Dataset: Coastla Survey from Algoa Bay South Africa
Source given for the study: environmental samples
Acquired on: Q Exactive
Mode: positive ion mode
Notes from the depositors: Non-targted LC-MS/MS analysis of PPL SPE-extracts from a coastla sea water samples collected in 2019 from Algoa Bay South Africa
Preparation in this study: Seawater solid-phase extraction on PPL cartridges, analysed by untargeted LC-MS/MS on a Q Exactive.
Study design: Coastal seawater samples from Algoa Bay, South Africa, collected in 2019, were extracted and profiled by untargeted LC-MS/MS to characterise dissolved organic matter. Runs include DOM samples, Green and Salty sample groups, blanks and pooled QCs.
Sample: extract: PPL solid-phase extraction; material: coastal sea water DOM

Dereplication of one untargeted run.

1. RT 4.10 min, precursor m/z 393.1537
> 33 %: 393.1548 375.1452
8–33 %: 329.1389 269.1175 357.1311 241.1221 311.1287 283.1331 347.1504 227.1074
Ion formula C20H25O8+; adduct and structure open. (p = 1.00).
Fragment ions: 227.1074 C15H15O2+; 241.1221 C16H17O2+; 269.1175 C17H17O3+; 283.1331 C18H19O3+; 311.1287 C19H19O4+ loss of CH6O4; 329.1389 C19H21O5+ loss of CH2O2 + H2O; 347.1504 C19H23O6+ loss of CH2O2; 375.1452 C20H23O7+ loss of H2O; 393.1548 C20H25O8+ (precursor)

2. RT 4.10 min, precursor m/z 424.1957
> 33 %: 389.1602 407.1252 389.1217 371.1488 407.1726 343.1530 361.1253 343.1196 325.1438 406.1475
Ion C21H30NO8+, likely [M+NH4]+ of C21H26O8; structure open. (p = 0.93).
Fragment ions: 325.1438 C20H21O4+ loss of CH9NO4; 371.1488 C21H23O6+ loss of 2 H2O + NH3; 389.1602 C21H25O7+ loss of H2O + NH3

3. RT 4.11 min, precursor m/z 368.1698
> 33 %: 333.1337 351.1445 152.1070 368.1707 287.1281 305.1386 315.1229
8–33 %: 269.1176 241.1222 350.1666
Ion formula C18H26NO7+; adduct and structure open. (p = 1.00).
Fragment ions: 152.1070 C9H14NO+; 241.1222 C16H17O2+; 269.1176 C17H17O3+ loss of CH9NO4; 287.1281 C17H19O4+ loss of CH7NO3; 305.1386 C17H21O5+ loss of CH5NO2; 315.1229 C18H19O5+ loss of 2 H2O + NH3; 333.1337 C18H21O6+ loss of H2O + NH3; 351.1445 C18H23O7+ loss of NH3; 368.1707 C18H26NO7+ (precursor)

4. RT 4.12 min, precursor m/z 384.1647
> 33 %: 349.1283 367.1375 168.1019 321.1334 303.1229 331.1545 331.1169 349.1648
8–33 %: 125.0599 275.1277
Ion formula C18H26NO8+; adduct and structure open. (p = 1.00).
Fragment ions: 125.0599 C7H9O2+; 168.1019 C9H14NO2+; 275.1277 C16H19O4+; 303.1229 C17H19O5+ loss of CH7NO3; 321.1334 C17H21O6+ loss of CH5NO2; 349.1283 C18H21O7+ loss of H2O + NH3

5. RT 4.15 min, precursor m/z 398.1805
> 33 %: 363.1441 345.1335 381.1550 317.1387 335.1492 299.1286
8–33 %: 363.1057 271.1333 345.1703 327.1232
Ion C19H28NO8+, likely [M+NH4]+ of C19H24O8; structure open. (p = 0.97).
Fragment ions: 271.1333 C17H19O3+; 299.1286 C18H19O4+ loss of CH9NO4; 317.1387 C18H21O5+ loss of CH7NO3; 327.1232 C19H19O5+ loss of H9NO3; 335.1492 C18H23O6+ loss of CH5NO2; 345.1335 C19H21O6+ loss of 2 H2O + NH3; 363.1441 C19H23O7+ loss of H2O + NH3; 381.1550 C19H25O8+ loss of NH3

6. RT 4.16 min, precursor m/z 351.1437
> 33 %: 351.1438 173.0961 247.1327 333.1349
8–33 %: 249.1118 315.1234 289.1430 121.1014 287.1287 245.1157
Ion C18H23O7+, likely [M+H]+ of C18H22O7; structure open. (p = 0.92).
Fragment ions: 121.1014 C9H13+; 173.0961 C12H13O+; 247.1327 C15H19O3+; 249.1118 C14H17O4+; 287.1287 C17H19O4+ loss of CH2O2 + H2O; 289.1430 C17H21O4+ loss of CH2O3; 315.1234 C18H19O5+ loss of 2 H2O; 351.1438 C18H23O7+ (precursor)
Possible structures for C18H22O7 [M+H]+ (probability): CCc1oc(=O)cc2c1CC1OC(=O)C3(C)C(O)C(O)C(O)C2(C)C13 0.10; CC(C)c1oc(=O)cc2c1C(O)C1OC(=O)C3CC(O)C(O)C2(C)C31 0.07; not listed 0.83

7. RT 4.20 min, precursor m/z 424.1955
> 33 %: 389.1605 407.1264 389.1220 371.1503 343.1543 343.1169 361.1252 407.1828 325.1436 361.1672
Ion C21H30NO8+, likely [M+NH4]+ of C21H26O8; structure open. (p = 0.93).
Fragment ions: 325.1436 C20H21O4+ loss of CH9NO4; 343.1543 C20H23O5+ loss of CH7NO3; 371.1503 C21H23O6+ loss of 2 H2O + NH3; 389.1605 C21H25O7+ loss of H2O + NH3

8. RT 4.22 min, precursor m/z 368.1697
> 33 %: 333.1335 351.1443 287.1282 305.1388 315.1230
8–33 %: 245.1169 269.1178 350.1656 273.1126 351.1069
Ion C18H26NO7+, likely [M+NH4]+ of C18H22O7; structure open. (p = 0.98).
Fragment ions: 245.1169 C15H17O3+; 269.1178 C17H17O3+ loss of CH9NO4; 273.1126 C16H17O4+ loss of C2H9NO3; 287.1282 C17H19O4+ loss of CH7NO3; 305.1388 C17H21O5+ loss of CH5NO2; 315.1230 C18H19O5+ loss of 2 H2O + NH3; 333.1335 C18H21O6+ loss of H2O + NH3; 351.1443 C18H23O7+ loss of NH3

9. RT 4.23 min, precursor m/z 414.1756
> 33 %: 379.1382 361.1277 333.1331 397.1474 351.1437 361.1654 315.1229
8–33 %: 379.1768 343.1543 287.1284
Ion C19H28NO9+, likely [M+NH4]+ of C19H24O9; structure open. (p = 0.96).
Fragment ions: 287.1284 C17H19O4+; 315.1229 C18H19O5+ loss of CH9NO4; 333.1331 C18H21O6+ loss of CH7NO3; 351.1437 C18H23O7+ loss of CH5NO2; 361.1277 C19H21O7+ loss of 2 H2O + NH3; 379.1382 C19H23O8+ loss of H2O + NH3

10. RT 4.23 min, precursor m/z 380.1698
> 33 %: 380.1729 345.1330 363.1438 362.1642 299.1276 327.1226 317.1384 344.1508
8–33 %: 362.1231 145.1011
Ion formula C19H26NO7+; adduct and structure open. (p = 1.00).
Fragment ions: 299.1276 C18H19O4+ loss of CH7NO3; 317.1384 C18H21O5+ loss of CH5NO2; 327.1226 C19H19O5+ loss of 2 H2O + NH3; 344.1508 C19H22NO5+ loss of 2 H2O; 345.1330 C19H21O6+ loss of H2O + NH3; 363.1438 C19H23O7+ loss of NH3; 380.1729 C19H26NO7+ (precursor)

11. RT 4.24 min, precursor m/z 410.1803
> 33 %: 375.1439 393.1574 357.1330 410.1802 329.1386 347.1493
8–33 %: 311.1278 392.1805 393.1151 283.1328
Ion C20H28NO8+, likely [M+NH4]+ of C20H24O8; structure open. (p = 0.95).
Fragment ions: 283.1328 C18H19O3+; 311.1278 C19H19O4+ loss of CH9NO4; 329.1386 C19H21O5+ loss of CH7NO3; 347.1493 C19H23O6+ loss of CH5NO2; 357.1330 C20H21O6+ loss of 2 H2O + NH3; 375.1439 C20H23O7+ loss of H2O + NH3; 410.1802 C20H28NO8+ (precursor)

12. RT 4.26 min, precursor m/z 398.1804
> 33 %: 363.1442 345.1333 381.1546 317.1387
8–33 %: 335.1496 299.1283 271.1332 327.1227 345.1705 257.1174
Ion C19H28NO8+, likely [M+NH4]+ of C19H24O8; structure open. (p = 0.98).
Fragment ions: 257.1174 C16H17O3+; 271.1332 C17H19O3+; 299.1283 C18H19O4+ loss of CH9NO4; 317.1387 C18H21O5+ loss of CH7NO3; 327.1227 C19H19O5+ loss of H9NO3; 335.1496 C18H23O6+ loss of CH5NO2; 345.1333 C19H21O6+ loss of 2 H2O + NH3; 363.1442 C19H23O7+ loss of H2O + NH3; 381.1546 C19H25O8+ loss of NH3

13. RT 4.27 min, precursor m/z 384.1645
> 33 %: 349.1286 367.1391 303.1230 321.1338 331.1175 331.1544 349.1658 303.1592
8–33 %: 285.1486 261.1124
Ion formula C18H26NO8+; adduct and structure open. (p = 1.00).
Fragment ions: 261.1124 C15H17O4+; 303.1230 C17H19O5+ loss of CH7NO3; 321.1338 C17H21O6+ loss of CH5NO2; 331.1175 C18H19O6+ loss of 2 H2O + NH3; 349.1286 C18H21O7+ loss of H2O + NH3; 367.1391 C18H23O8+ loss of NH3

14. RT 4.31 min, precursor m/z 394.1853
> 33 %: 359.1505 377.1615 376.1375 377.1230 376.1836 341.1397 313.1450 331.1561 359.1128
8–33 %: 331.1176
Ion C20H28NO7+, likely [M+NH4]+ of C20H24O7; structure open. (p = 0.94).
Fragment ions: 331.1176 C18H19O6+ loss of C2H9NO; 341.1397 C20H21O5+ loss of 2 H2O + NH3; 359.1505 C20H23O6+ loss of H2O + NH3
Possible structures for C20H24O7 [M+NH4]+ (probability): Ailanthone, C=C1C(O)C2(O)OCC34C(CC5C(C)=CC(=O)C(O)C5(C)C23)OC(=O)CC14 0.19; not listed 0.81

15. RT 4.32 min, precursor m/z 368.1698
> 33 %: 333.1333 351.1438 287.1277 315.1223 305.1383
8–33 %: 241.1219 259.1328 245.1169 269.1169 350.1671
Ion C18H26NO7+, likely [M+NH4]+ of C18H22O7; structure open. (p = 0.98).
Fragment ions: 241.1219 C16H17O2+; 245.1169 C15H17O3+; 259.1328 C16H19O3+; 269.1169 C17H17O3+ loss of CH9NO4; 287.1277 C17H19O4+ loss of CH7NO3; 305.1383 C17H21O5+ loss of CH5NO2; 315.1223 C18H19O5+ loss of 2 H2O + NH3; 333.1333 C18H21O6+ loss of H2O + NH3; 351.1438 C18H23O7+ loss of NH3

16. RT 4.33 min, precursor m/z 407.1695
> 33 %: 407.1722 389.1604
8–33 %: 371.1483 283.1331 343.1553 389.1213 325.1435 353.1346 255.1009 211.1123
Ion C21H27O8+, likely [M+H]+ of C21H26O8; structure open. (p = 0.92).
Fragment ions: 211.1123 C15H15O+; 283.1331 C18H19O3+; 325.1435 C20H21O4+ loss of CH6O4; 343.1553 C20H23O5+ loss of CH2O2 + H2O; 389.1604 C21H25O7+ loss of H2O; 407.1722 C21H27O8+ (precursor)

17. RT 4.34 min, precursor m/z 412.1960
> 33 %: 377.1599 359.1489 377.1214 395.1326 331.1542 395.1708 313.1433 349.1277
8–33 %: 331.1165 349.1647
Ion C20H30NO8+, likely [M+NH4]+ of C20H26O8; structure open. (p = 0.98).
Fragment ions: 313.1433 C19H21O4+ loss of CH9NO4; 331.1542 C19H23O5+ loss of CH7NO3; 349.1277 C18H21O7+ loss of C2H9NO; 349.1647 C19H25O6+ loss of CH5NO2; 359.1489 C20H23O6+ loss of 2 H2O + NH3; 377.1599 C20H25O7+ loss of H2O + NH3; 395.1708 C20H27O8+ loss of NH3

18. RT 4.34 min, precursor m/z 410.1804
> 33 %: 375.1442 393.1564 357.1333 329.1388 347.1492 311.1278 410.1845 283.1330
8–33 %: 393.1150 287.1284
Ion C20H28NO8+, likely [M+NH4]+ of C20H24O8; structure open. (p = 0.95).
Fragment ions: 283.1330 C18H19O3+; 287.1284 C17H19O4+; 311.1278 C19H19O4+ loss of CH9NO4; 329.1388 C19H21O5+ loss of CH7NO3; 347.1492 C19H23O6+ loss of CH5NO2; 357.1333 C20H21O6+ loss of 2 H2O + NH3; 375.1442 C20H23O7+ loss of H2O + NH3; 410.1845 C20H28NO8+ (precursor)

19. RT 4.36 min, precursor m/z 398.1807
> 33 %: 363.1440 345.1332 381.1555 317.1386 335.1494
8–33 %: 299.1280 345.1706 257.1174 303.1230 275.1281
Ion C19H28NO8+, likely [M+NH4]+ of C19H24O8; structure open. (p = 0.98).
Fragment ions: 257.1174 C16H17O3+; 275.1281 C16H19O4+; 299.1280 C18H19O4+ loss of CH9NO4; 303.1230 C17H19O5+ loss of C2H9NO3; 317.1386 C18H21O5+ loss of CH7NO3; 335.1494 C18H23O6+ loss of CH5NO2; 345.1332 C19H21O6+ loss of 2 H2O + NH3; 363.1440 C19H23O7+ loss of H2O + NH3; 381.1555 C19H25O8+ loss of NH3

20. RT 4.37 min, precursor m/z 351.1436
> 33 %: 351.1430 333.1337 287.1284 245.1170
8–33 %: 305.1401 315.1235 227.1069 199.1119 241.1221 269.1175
Ion formula C18H23O7+; adduct and structure open. (p = 1.00).
Fragment ions: 199.1119 C14H15O+; 227.1069 C15H15O2+; 241.1221 C16H17O2+; 245.1170 C15H17O3+; 269.1175 C17H17O3+ loss of CH6O4; 287.1284 C17H19O4+ loss of CH2O2 + H2O; 315.1235 C18H19O5+ loss of 2 H2O; 333.1337 C18H21O6+ loss of H2O; 351.1430 C18H23O7+ (precursor)

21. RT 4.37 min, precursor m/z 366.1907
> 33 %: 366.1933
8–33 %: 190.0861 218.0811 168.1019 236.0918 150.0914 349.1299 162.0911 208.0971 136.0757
Ion formula C19H28NO6+; adduct and structure open. (p = 0.98).
Fragment ions: 150.0914 C9H12NO+; 162.0911 C10H12NO+; 168.1019 C9H14NO2+; 190.0861 C11H12NO2+; 208.0971 C11H14NO3+; 218.0811 C12H12NO3+; 236.0918 C12H14NO4+; 366.1933 C19H28NO6+ (precursor)

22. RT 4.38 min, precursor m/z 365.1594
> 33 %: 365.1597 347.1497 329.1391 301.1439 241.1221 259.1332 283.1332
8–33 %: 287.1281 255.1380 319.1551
Ion formula C19H25O7+; adduct and structure open. (p = 1.00).
Fragment ions: 241.1221 C16H17O2+; 255.1380 C17H19O2+; 259.1332 C16H19O3+; 283.1332 C18H19O3+ loss of CH6O4; 287.1281 C17H19O4+ loss of C2H6O3; 301.1439 C18H21O4+ loss of CH2O2 + H2O; 319.1551 C18H23O5+ loss of CH2O2; 329.1391 C19H21O5+ loss of 2 H2O; 347.1497 C19H23O6+ loss of H2O; 365.1597 C19H25O7+ (precursor)

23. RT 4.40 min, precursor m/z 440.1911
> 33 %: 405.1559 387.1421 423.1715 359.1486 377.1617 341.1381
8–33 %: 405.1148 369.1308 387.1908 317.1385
Ion C21H30NO9+, likely [M+NH4]+ of C21H26O9; structure open. (p = 0.92).
Fragment ions: 317.1385 C18H21O5+; 341.1381 C20H21O5+ loss of CH9NO4; 359.1486 C20H23O6+ loss of CH7NO3; 405.1559 C21H25O8+ loss of H2O + NH3

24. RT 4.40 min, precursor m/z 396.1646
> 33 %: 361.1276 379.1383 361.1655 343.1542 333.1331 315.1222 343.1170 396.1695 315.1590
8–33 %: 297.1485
Ion formula C19H26NO8+; adduct and structure open. (p = 0.99).
Fragment ions: 315.1222 C18H19O5+ loss of CH7NO3; 333.1331 C18H21O6+ loss of CH5NO2; 361.1276 C19H21O7+ loss of H2O + NH3; 379.1383 C19H23O8+ loss of NH3; 396.1695 C19H26NO8+ (precursor)

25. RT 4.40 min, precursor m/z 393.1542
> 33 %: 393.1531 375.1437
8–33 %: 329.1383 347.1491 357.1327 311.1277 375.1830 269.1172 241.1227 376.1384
Ion formula C20H25O8+; adduct and structure open. (p = 1.00).
Fragment ions: 241.1227 C16H17O2+; 269.1172 C17H17O3+; 311.1277 C19H19O4+ loss of CH6O4; 329.1383 C19H21O5+ loss of CH2O2 + H2O; 347.1491 C19H23O6+ loss of CH2O2; 375.1437 C20H23O7+ loss of H2O; 393.1531 C20H25O8+ (precursor)

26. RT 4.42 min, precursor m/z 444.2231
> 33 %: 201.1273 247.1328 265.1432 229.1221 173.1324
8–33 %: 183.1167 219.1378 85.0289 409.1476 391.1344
Ion C21H34NO9+, likely [M+NH4]+ of C21H30O9; structure open. Likely class: Prenol lipids. (p = 0.99).
Fragment ions: 85.0289 C4H5O2+; 173.1324 C13H17+; 183.1167 C14H15+; 201.1273 C14H17O+; 219.1378 C14H19O2+; 229.1221 C15H17O2+; 247.1328 C15H19O3+; 265.1432 C15H21O4+

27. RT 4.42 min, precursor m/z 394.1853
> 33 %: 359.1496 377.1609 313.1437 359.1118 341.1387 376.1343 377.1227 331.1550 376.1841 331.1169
Ion C20H28NO7+, likely [M+NH4]+ of C20H24O7; structure open. (p = 0.94).
Fragment ions: 313.1437 C19H21O4+ loss of CH7NO3; 331.1550 C19H23O5+ loss of CH5NO2; 341.1387 C20H21O5+ loss of 2 H2O + NH3; 359.1496 C20H23O6+ loss of H2O + NH3; 377.1609 C20H25O7+ loss of NH3

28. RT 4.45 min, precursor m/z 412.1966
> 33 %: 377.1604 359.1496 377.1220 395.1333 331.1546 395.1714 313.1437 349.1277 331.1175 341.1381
Ion C20H30NO8+, likely [M+NH4]+ of C20H26O8; structure open. (p = 0.98).
Fragment ions: 313.1437 C19H21O4+ loss of CH9NO4; 331.1175 C18H19O6+ loss of C2H11NO2; 331.1546 C19H23O5+ loss of CH7NO3; 341.1381 C20H21O5+ loss of H9NO3; 349.1277 C18H21O7+ loss of C2H9NO; 359.1496 C20H23O6+ loss of 2 H2O + NH3; 377.1604 C20H25O7+ loss of H2O + NH3; 395.1714 C20H27O8+ loss of NH3

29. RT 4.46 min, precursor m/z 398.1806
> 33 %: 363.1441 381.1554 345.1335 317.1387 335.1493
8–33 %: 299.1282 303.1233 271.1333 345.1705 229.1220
Ion C19H28NO8+, likely [M+NH4]+ of C19H24O8; structure open. (p = 0.98).
Fragment ions: 229.1220 C15H17O2+; 271.1333 C17H19O3+; 299.1282 C18H19O4+ loss of CH9NO4; 303.1233 C17H19O5+ loss of C2H9NO3; 317.1387 C18H21O5+ loss of CH7NO3; 335.1493 C18H23O6+ loss of CH5NO2; 345.1335 C19H21O6+ loss of 2 H2O + NH3; 363.1441 C19H23O7+ loss of H2O + NH3; 381.1554 C19H25O8+ loss of NH3

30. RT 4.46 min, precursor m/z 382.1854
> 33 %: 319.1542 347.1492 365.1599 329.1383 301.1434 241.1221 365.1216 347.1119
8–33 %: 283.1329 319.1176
Ion C19H28NO7+, likely [M+NH4]+ of C19H24O7; structure open. (p = 0.95).
Fragment ions: 241.1221 C16H17O2+; 283.1329 C18H19O3+ loss of CH9NO4; 301.1434 C18H21O4+ loss of CH7NO3; 319.1176 C17H19O6+ loss of C2H9NO; 319.1542 C18H23O5+ loss of CH5NO2; 329.1383 C19H21O5+ loss of 2 H2O + NH3; 347.1492 C19H23O6+ loss of H2O + NH3; 365.1599 C19H25O7+ loss of NH3

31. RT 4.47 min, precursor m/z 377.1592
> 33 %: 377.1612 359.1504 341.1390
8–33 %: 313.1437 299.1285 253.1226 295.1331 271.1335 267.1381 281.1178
Ion formula C20H25O7+; adduct and structure open. (p = 1.00).
Fragment ions: 253.1226 C17H17O2+; 267.1381 C18H19O2+; 271.1335 C17H19O3+; 281.1178 C18H17O3+ loss of C2H8O4; 295.1331 C19H19O3+ loss of CH6O4; 299.1285 C18H19O4+ loss of C2H6O3; 313.1437 C19H21O4+ loss of CH2O2 + H2O; 341.1390 C20H21O5+ loss of 2 H2O; 359.1504 C20H23O6+ loss of H2O; 377.1612 C20H25O7+ (precursor)

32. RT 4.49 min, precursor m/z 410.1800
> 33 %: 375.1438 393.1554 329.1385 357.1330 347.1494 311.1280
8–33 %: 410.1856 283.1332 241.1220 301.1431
Ion C20H28NO8+, likely [M+NH4]+ of C20H24O8; structure open. (p = 0.95).
Fragment ions: 241.1220 C16H17O2+; 283.1332 C18H19O3+; 301.1431 C18H21O4+; 311.1280 C19H19O4+ loss of CH9NO4; 329.1385 C19H21O5+ loss of CH7NO3; 347.1494 C19H23O6+ loss of CH5NO2; 357.1330 C20H21O6+ loss of 2 H2O + NH3; 375.1438 C20H23O7+ loss of H2O + NH3; 393.1554 C20H25O8+ loss of NH3; 410.1856 C20H28NO8+ (precursor)

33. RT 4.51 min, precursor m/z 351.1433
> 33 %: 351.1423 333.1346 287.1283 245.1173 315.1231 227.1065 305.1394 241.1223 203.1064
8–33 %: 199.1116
Ion C18H23O7+, likely [M+H]+ of C18H22O7; structure open. (p = 0.93).
Fragment ions: 199.1116 C14H15O+; 203.1064 C13H15O2+; 227.1065 C15H15O2+; 241.1223 C16H17O2+; 245.1173 C15H17O3+; 287.1283 C17H19O4+ loss of CH2O2 + H2O; 305.1394 C17H21O5+ loss of CH2O2; 315.1231 C18H19O5+ loss of 2 H2O; 333.1346 C18H21O6+ loss of H2O; 351.1423 C18H23O7+ (precursor)

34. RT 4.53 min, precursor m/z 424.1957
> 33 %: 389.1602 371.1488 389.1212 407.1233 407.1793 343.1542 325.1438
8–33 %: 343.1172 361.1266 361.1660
Ion formula C21H30NO8+; adduct and structure open. (p = 0.96).
Fragment ions: 325.1438 C20H21O4+ loss of CH9NO4; 343.1172 C19H19O6+ loss of C2H11NO2; 343.1542 C20H23O5+ loss of CH7NO3; 361.1660 C20H25O6+ loss of CH5NO2; 371.1488 C21H23O6+ loss of 2 H2O + NH3; 389.1602 C21H25O7+ loss of H2O + NH3

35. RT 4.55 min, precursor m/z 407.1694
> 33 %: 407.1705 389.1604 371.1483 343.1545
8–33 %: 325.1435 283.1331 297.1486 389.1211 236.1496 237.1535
Ion C21H27O8+, likely [M+H]+ of C21H26O8; structure open. (p = 0.93).
Fragment ions: 283.1331 C18H19O3+; 297.1486 C19H21O3+; 325.1435 C20H21O4+ loss of CH6O4; 343.1545 C20H23O5+ loss of CH2O2 + H2O; 371.1483 C21H23O6+ loss of 2 H2O; 389.1604 C21H25O7+ loss of H2O; 407.1705 C21H27O8+ (precursor)

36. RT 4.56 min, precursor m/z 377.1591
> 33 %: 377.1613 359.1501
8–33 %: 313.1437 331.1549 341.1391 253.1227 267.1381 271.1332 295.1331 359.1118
Ion formula C20H25O7+; adduct and structure open. (p = 1.00).
Fragment ions: 253.1227 C17H17O2+; 267.1381 C18H19O2+; 271.1332 C17H19O3+; 295.1331 C19H19O3+ loss of CH6O4; 313.1437 C19H21O4+ loss of CH2O2 + H2O; 331.1549 C19H23O5+ loss of CH2O2; 341.1391 C20H21O5+ loss of 2 H2O; 359.1501 C20H23O6+ loss of H2O; 377.1613 C20H25O7+ (precursor)

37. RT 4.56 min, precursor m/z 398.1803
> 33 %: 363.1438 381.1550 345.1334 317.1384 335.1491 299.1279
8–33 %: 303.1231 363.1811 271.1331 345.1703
Ion formula C19H28NO8+; adduct and structure open. (p = 1.00).
Fragment ions: 271.1331 C17H19O3+; 299.1279 C18H19O4+ loss of CH9NO4; 303.1231 C17H19O5+ loss of C2H9NO3; 317.1384 C18H21O5+ loss of CH7NO3; 335.1491 C18H23O6+ loss of CH5NO2; 345.1334 C19H21O6+ loss of 2 H2O + NH3; 363.1438 C19H23O7+ loss of H2O + NH3; 381.1550 C19H25O8+ loss of NH3

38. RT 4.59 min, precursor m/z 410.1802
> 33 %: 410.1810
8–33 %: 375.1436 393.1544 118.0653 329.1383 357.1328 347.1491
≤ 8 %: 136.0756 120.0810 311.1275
Ion formula C20H28NO8+; adduct and structure open. (p = 1.00).
Fragment ions: 311.1275 C19H19O4+ loss of CH9NO4; 329.1383 C19H21O5+ loss of CH7NO3; 347.1491 C19H23O6+ loss of CH5NO2; 357.1328 C20H21O6+ loss of 2 H2O + NH3; 375.1436 C20H23O7+ loss of H2O + NH3; 393.1544 C20H25O8+ loss of NH3; 410.1810 C20H28NO8+ (precursor)
